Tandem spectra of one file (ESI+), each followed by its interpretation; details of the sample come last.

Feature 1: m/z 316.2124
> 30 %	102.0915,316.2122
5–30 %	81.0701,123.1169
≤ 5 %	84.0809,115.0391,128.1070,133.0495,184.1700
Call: C16H30NO5+; most likely C16H29NO5 as [M+H]+. No structure assigned. Class: Fatty Acyls. Elutes at 1.8 min.
Ranked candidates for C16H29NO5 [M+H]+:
COC(=O)CCC(=O)OCCN1C(C)(C)CC(O)CC1(C)C, p=0.11
CC1(C)CC(OC(=O)CCCC(=O)O)CC(C)(C)N1CCO (in silico), p=0.03
COC(=O)CCC(=O)OC1CC(C)(C)N(CCO)C(C)(C)C1 (in silico), p=0.03
something else, p=0.83

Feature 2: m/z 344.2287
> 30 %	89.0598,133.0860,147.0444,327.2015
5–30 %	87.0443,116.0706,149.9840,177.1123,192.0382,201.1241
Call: Ion formula C14H34NO8+; adduct and structure open. Elutes at 1.8 min.

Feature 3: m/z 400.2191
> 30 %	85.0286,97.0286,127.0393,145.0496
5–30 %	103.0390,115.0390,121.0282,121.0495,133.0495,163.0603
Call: C16H34NO10+; most likely C16H30O10 as [M+NH4]+. No structure assigned. Class: Fatty Acyls. Elutes at 1.9 min.
Ranked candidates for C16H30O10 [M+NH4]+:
CC(C)CCOC1OC(COC2OCC(O)C(O)C2O)C(O)C(O)C1O, p=0.13
CCCCCOC1OC(COC2OCC(O)C(O)C2O)C(O)C(O)C1O (in silico), p=0.07
something else, p=0.80

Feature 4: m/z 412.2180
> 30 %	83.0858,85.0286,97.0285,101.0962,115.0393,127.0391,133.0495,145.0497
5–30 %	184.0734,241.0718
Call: [M+NH4]+ of C17H30O10. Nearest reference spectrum 3-Hexenylvicianoside, CCC=CCCOC1OC(COC2OCC(O)C(O)C2O)C(O)C(O)C1O; the fit is partial, so an isomer is as likely. (Lipids and lipid-like molecules / Fatty Acyls). Elutes at 2.2 min.

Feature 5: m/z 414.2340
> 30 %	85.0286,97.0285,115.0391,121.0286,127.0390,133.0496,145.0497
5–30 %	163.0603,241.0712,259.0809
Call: C17H36NO10+; most likely C17H32O10 as [M+NH4]+. No structure assigned. Class: Fatty Acyls. Elutes at 2.4 min.
Ranked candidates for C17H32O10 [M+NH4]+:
hexyl 6-O-pentopyranosylhexopyranoside, CCCCCCOC1OC(COC2OCC(O)C(O)C2O)C(O)C(O)C1O, p=0.42
1-Hexanol arabinosylglucoside, CCCCCCOC1OC(COC2OC(CO)C(O)C2O)C(O)C(O)C1O, p=0.09
something else, p=0.49

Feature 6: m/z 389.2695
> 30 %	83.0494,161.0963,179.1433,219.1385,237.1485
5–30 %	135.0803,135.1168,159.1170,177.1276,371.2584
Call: Ion formula C24H37O4+; adduct and structure open. Elutes at 2.7 min.

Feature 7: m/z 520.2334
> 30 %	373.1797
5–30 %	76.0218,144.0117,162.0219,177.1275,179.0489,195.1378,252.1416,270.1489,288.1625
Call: C22H38N3O9S+; most likely C22H37N3O9S as [M+H]+. No structure assigned. Class: Carboxylic acids and derivatives. Elutes at 2.8 min.

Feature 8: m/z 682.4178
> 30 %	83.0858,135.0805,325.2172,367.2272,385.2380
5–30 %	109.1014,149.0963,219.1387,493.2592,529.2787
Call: C36H60NO11+; most likely C36H56O11 as [M+NH4]+. No structure assigned. Class: Steroids and steroid derivatives. Elutes at 2.9 min.

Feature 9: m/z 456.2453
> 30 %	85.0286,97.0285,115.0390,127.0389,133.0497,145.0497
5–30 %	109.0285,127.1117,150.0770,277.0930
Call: C19H38NO11+; most likely C19H34O11 as [M+NH4]+. No structure assigned. Elutes at 3.0 min.

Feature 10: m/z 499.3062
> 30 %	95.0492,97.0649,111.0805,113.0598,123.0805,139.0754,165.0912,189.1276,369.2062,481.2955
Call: Ion formula C30H43O6+; adduct and structure open. Class: Steroids and steroid derivatives. Elutes at 3.2 min.

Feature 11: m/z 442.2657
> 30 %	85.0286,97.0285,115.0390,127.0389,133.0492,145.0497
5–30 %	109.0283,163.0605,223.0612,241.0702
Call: CCCCCCCCOC1OC(COC2OCC(O)C(O)C2O)C(O)C(O)C1O or a close isomer (C19H36O10, [M+NH4]+). Class: Fatty Acyls. Elutes at 3.2 min.
Ranked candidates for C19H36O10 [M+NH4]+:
CCCCCCCCOC1OC(COC2OCC(O)C(O)C2O)C(O)C(O)C1O, p=0.14
something else, p=0.86

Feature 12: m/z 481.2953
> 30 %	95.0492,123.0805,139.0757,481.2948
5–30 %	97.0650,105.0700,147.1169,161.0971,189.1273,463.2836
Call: Ion formula C30H41O5+; adduct and structure open. Elutes at 3.2 min.

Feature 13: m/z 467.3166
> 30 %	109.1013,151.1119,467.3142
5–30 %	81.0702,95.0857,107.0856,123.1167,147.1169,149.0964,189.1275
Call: Ion formula C30H43O4+; adduct and structure open. May be an in-source fragment. Elutes at 3.2 min.

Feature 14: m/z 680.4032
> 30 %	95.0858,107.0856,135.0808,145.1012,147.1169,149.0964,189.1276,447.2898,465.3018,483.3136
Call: Tentative composition C36H58NO11+. Class: Steroids and steroid derivatives. Elutes at 3.3 min.

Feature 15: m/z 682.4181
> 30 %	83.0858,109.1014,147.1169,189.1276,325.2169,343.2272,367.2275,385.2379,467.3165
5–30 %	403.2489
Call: C36H60NO11+; most likely C36H56O11 as [M+NH4]+. No structure assigned. Class: Steroids and steroid derivatives. Elutes at 3.3 min.

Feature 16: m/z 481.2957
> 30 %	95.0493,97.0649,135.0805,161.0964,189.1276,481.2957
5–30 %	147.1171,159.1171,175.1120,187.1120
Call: Ion formula C30H41O5+; adduct and structure open. Class: Steroids and steroid derivatives. Elutes at 3.4 min.

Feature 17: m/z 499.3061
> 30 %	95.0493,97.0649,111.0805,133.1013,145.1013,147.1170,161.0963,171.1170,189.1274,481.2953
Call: Ion formula C30H43O6+; adduct and structure open. Class: Steroids and steroid derivatives. Elutes at 3.5 min.

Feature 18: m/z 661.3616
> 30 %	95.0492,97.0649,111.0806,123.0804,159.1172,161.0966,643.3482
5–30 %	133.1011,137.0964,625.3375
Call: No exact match. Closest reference: 3-Epi-Isocucurbitacin D, CC(C)(O)C=CC(=O)C(C)(O)C1C(O)CC2(C)C3CC=C4C(CC(=O)C(O)C4(C)C)C3(C)C(=O)CC12C ([M+H-H2O]+ 499.3054), shifted by +162.0528 (+C6H10O5). (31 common, 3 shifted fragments) That gives C36H53O11+. The scaffold is a hypothesis. Elutes at 3.5 min.

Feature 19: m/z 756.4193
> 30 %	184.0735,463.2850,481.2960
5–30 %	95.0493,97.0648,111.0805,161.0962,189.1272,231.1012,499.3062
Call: The ion is best explained as C38H62NO14+. Elutes at 3.5 min.

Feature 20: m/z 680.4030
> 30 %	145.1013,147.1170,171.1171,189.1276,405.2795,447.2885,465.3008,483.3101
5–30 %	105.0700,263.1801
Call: C36H58NO11+; most likely C36H54O11 as [M+NH4]+. No structure assigned. Elutes at 3.5 min.

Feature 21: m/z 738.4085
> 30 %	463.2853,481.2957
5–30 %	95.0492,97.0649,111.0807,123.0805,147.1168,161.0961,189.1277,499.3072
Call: Cucurbitacin B 2-O-beta-D-glucoside, C38H56O13, [M+NH4]+, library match (level 2). SMILES CC(=O)OC(C)(C)C=CC(=O)C(C)(O)C1C(O)CC2(C)C3CC=C4C(CC(OC5OC(CO)C(O)C(O)C5O)C(=O)C4(C)C)C3(C)C(=O)CC12C Regioisomers cannot be ruled out by MS2. Belongs to Steroids and steroid derivatives. Elutes at 3.6 min.

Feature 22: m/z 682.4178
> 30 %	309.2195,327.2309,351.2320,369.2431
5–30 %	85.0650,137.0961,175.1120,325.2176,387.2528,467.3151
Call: C36H60NO11+; most likely C36H56O11 as [M+NH4]+. No structure assigned. Class: Steroids and steroid derivatives. Elutes at 3.6 min.

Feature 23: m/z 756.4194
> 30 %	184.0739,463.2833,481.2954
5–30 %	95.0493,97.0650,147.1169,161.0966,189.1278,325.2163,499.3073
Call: Level 3: related to the [M+NH4]+ ion of Cucurbitacin B 2-O-beta-D-glucoside, CC(=O)OC(C)(C)C=CC(=O)C(C)(O)C1C(O)CC2(C)C3CC=C4C(CC(OC5OC(CO)C(O)C(O)C5O)C(=O)C4(C)C)C3(C)C(=O)CC12C, with +H2O (+18.0106 Da). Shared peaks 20, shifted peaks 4. That gives C38H62NO14+. The formula is firmer than the structure. Elutes at 3.6 min.

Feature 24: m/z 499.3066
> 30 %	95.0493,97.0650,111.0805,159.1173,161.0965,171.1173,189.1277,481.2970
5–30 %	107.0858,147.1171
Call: Ion formula C30H43O6+; adduct and structure open. Elutes at 3.6 min.

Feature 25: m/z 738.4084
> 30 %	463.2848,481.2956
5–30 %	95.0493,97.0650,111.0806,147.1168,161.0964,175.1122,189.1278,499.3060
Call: Level 2: Cucurbitacin B 2-O-beta-D-glucoside | C38H56O13 | [M+NH4]+ | CC(=O)OC(C)(C)C=CC(=O)C(C)(O)C1C(O)CC2(C)C3CC=C4C(CC(OC5OC(CO)C(O)C(O)C5O)C(=O)C4(C)C)C3(C)C(=O)CC12C No standard was run, so an isomer is possible. Elutes at 3.7 min.

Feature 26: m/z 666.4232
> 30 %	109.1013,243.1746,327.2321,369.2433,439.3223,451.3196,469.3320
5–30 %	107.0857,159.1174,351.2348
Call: C36H60NO10+; most likely C36H56O10 as [M+NH4]+. No structure assigned. Elutes at 3.8 min.

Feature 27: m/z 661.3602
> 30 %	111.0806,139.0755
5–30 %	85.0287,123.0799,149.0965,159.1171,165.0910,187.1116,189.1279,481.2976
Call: Ion formula C36H53O11+; adduct and structure open. Elutes at 3.8 min.

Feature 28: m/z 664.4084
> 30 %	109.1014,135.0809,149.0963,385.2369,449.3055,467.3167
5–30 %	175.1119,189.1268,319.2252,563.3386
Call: C36H58NO10+; most likely C36H54O10 as [M+NH4]+. No structure assigned. Class: Steroids and steroid derivatives. Elutes at 3.9 min.
Ranked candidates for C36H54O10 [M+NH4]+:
CC(C)=CC1CC(C)(O)C2C(CC3(C)C4CC=C5C(CC(OC6OC(CO)C(O)C(O)C6O)C(=O)C5(C)C)C4(C)C(=O)CC23C)O1 (in silico), p=0.12
something else, p=0.88

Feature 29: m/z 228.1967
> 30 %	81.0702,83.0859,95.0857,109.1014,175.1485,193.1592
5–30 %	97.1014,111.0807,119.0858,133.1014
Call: Ion formula C13H26NO2+; adduct and structure open. Class: Fatty Acyls. Elutes at 4.0 min.

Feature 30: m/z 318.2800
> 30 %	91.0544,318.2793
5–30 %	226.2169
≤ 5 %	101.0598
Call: Ion formula C21H36NO+; adduct and structure open. Elutes at 4.0 min.

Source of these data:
Species: Cucumis melo
Acquired on: Q Exactive
Preparation in this study: Melon root extracts analysed by LC-MS/MS on a Q Exactive; root sections start, middle and end sampled 5 days after bacterization.
Material: root, middle section
Treatment: uninoculated control
Time: 5 days
Title: bacterized roots
Tags: Bacterized melon roots
